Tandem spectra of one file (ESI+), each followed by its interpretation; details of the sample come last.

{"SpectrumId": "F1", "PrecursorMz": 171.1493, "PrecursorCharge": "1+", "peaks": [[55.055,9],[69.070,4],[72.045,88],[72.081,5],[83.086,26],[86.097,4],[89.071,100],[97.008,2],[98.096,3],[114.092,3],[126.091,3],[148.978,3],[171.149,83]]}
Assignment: C9H19N2O+; most likely C9H18N2O as [M+H]+. No structure assigned. It comes off at 191 s.
Candidates for C9H18N2O [M+H]+, with the chance of each: 38% 3-Cyclohexyl-1,1-dimethylurea, CN(C)C(=O)NC1CCCCC1 | 62% not listed

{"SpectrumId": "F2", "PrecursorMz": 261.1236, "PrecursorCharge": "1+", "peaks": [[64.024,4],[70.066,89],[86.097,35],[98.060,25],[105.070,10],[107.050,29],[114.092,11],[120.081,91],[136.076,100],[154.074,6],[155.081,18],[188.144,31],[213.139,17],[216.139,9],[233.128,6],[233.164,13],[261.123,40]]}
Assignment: Characteristic ions: 136.076 tyrosine immonium, 107.050 hydroxybenzyl, 70.066 pyrrolinium (proline/pyrrolidine immonium). Tentative: cyclo(tyrosyl-prolyl) (C14H16N2O3, [M+H]+), O=C1C(Cc2ccc(O)cc2)N=C(O)C2CCCN12, or a close isomer. It comes off at 203 s.

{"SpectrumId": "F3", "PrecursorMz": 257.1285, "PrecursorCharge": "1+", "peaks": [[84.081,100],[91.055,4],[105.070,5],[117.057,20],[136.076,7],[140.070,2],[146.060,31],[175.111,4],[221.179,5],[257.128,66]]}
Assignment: Composition C15H17N2O2+; not identified further. It comes off at 192 s.

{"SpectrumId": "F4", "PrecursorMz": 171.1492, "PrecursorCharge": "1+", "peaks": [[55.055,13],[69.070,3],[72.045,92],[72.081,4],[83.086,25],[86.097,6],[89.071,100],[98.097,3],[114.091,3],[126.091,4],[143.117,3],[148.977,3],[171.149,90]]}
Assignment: Fragments: 89.071 C3H9N2O+, 72.045 C3H6NO+. C9H19N2O+; most likely C9H18N2O as [M+H]+. No structure assigned. It comes off at 201 s.
Candidates for C9H18N2O [M+H]+, with the chance of each: 38% 3-Cyclohexyl-1,1-dimethylurea, CN(C)C(=O)NC1CCCCC1 | 62% not listed

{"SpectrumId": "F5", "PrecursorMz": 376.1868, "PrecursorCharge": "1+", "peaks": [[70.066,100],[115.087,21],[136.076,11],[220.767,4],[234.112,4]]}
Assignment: Peaks explained: 136.076 C8H10NO+, 115.087 C5H11N2O+, 70.066 C4H8N+. C19H26N3O5+; most likely C19H25N3O5 as [M+H]+. No structure assigned. It comes off at 185 s.
Candidates for C19H25N3O5 [M+H]+, with the chance of each: 14% CC(C)C(=O)C(=O)NC(Cc1ccc(O)cc1)C(=O)N1CCCC1C(N)=O (in silico) | 86% not listed

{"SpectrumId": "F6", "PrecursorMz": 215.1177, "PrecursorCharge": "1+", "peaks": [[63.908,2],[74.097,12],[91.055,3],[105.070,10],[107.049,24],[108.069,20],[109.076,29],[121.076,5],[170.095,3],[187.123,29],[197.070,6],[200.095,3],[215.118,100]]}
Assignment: Peaks explained: 187.123 C12H15N2+, 109.076 C6H9N2+, 107.049 C7H7O+. C13H15N2O+; most likely C13H14N2O as [M+H]+. No structure assigned. It comes off at 191 s.
Candidates for C13H14N2O [M+H]+, with the chance of each: 21% 2-[(4-aminoanilino)methyl]phenol, Nc1ccc(NCc2ccccc2O)cc1 | 4% 4-[(4-aminoanilino)methyl]phenol, Nc1ccc(NCc2ccc(O)cc2)cc1 | 75% not listed

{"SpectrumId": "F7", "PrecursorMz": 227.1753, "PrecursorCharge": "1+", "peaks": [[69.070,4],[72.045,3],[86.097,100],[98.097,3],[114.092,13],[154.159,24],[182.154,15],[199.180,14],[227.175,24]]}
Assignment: Composition C12H23N2O2+; not identified further. It comes off at 188 s.

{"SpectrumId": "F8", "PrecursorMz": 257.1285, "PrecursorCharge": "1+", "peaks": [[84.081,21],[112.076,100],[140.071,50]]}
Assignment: Peaks explained: 140.071 C7H10NO2+, 112.076 C6H10NO+. Composition C15H17N2O2+; not identified further. It comes off at 197 s.

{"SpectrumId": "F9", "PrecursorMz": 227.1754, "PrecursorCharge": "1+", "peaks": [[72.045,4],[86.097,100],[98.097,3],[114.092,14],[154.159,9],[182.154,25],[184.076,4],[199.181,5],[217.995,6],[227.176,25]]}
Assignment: Composition C12H23N2O2+; not identified further. It comes off at 183 s.

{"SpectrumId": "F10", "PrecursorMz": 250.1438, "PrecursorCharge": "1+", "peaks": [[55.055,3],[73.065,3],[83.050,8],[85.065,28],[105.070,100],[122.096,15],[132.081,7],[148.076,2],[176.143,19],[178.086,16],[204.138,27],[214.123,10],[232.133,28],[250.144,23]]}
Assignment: Fragments: 232.133 C14H18NO2+, 204.138 C13H18NO+, 105.070 C8H9+, 85.065 C5H9O+. Composition C14H20NO3+; not identified further. It comes off at 183 s.

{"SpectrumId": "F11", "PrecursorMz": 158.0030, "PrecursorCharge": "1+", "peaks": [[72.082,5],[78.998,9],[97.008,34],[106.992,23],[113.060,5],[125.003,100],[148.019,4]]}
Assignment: No confident match or formula. It comes off at 195 s.

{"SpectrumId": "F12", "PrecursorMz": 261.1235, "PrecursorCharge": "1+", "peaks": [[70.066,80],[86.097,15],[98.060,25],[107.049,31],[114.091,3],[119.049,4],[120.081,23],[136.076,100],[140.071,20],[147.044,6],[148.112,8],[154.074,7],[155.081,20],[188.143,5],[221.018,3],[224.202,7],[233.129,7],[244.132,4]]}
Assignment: Assigned ions: 233.129 C13H17N2O2+, 155.081 C7H11N2O2+, 136.076 C8H10NO+, 107.049 C7H7O+, 98.060 C5H8NO+, 70.066 C4H8N+. cyclo(tyrosyl-prolyl), C14H16N2O3, [M+H]+, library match (level 2). SMILES O=C1C(Cc2ccc(O)cc2)N=C(O)C2CCCN12 Isomers are not excluded. It comes off at 185 s.

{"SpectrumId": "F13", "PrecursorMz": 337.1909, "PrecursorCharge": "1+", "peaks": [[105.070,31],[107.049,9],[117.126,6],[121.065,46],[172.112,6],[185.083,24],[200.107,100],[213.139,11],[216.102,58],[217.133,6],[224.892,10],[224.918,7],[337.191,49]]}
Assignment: Composition C21H25N2O2+; not identified further. It comes off at 201 s.

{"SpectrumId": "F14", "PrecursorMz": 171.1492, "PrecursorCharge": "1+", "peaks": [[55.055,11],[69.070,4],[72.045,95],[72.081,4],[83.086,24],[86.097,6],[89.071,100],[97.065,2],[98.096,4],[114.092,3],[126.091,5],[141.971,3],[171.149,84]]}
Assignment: C9H19N2O+; most likely C9H18N2O as [M+H]+. No structure assigned. It comes off at 186 s.
Candidates for C9H18N2O [M+H]+, with the chance of each: 38% 3-Cyclohexyl-1,1-dimethylurea, CN(C)C(=O)NC1CCCCC1 | 62% not listed

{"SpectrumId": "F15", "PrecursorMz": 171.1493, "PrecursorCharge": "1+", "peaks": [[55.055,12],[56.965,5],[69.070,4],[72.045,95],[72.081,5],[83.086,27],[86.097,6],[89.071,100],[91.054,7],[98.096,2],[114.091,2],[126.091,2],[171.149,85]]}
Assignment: C9H19N2O+; most likely C9H18N2O as [M+H]+. No structure assigned. It comes off at 196 s.
Candidates for C9H18N2O [M+H]+, with the chance of each: 38% 3-Cyclohexyl-1,1-dimethylurea, CN(C)C(=O)NC1CCCCC1 | 62% not listed

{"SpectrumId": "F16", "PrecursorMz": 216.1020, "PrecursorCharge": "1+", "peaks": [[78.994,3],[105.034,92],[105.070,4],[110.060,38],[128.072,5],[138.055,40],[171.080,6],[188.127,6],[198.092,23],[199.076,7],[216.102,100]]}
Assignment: C13H14NO2+; most likely C13H13NO2 as [M+H]+. No structure assigned. It comes off at 185 s.
Candidates for C13H13NO2 [M+H]+, with the chance of each: 50% 5-phenacyl-2,3-dihydro-1H-pyridin-6-one, O=C1NCCC=C1CC(=O)c1ccccc1 | 6% 3-benzoyl-1-ethenylpyrrolidin-2-one, C=CN1CCC(C(=O)c2ccccc2)C1=O | 44% not listed

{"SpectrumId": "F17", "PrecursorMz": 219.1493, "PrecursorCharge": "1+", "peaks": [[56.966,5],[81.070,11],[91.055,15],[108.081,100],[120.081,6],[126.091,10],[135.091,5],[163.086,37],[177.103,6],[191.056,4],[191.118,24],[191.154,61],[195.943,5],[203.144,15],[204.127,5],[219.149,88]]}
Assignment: Composition C13H19N2O+; not identified further. It comes off at 195 s.

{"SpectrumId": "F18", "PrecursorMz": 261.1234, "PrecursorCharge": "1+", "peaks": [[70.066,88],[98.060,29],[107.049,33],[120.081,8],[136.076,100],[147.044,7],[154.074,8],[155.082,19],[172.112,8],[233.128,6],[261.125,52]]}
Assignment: Characteristic ions: 136.076 tyrosine immonium, 70.066 pyrrolinium (proline/pyrrolidine immonium). Putatively cyclo(tyrosyl-prolyl) (C14H16N2O3, [M+H]+): O=C1C(Cc2ccc(O)cc2)N=C(O)C2CCCN12. It comes off at 190 s.

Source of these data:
Source: Escherichia coli
Mass spectrometer: Q Exactive HF
Preparation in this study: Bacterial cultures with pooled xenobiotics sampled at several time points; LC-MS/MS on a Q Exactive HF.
Time: time point 9
Method: Q Exactive HF
Data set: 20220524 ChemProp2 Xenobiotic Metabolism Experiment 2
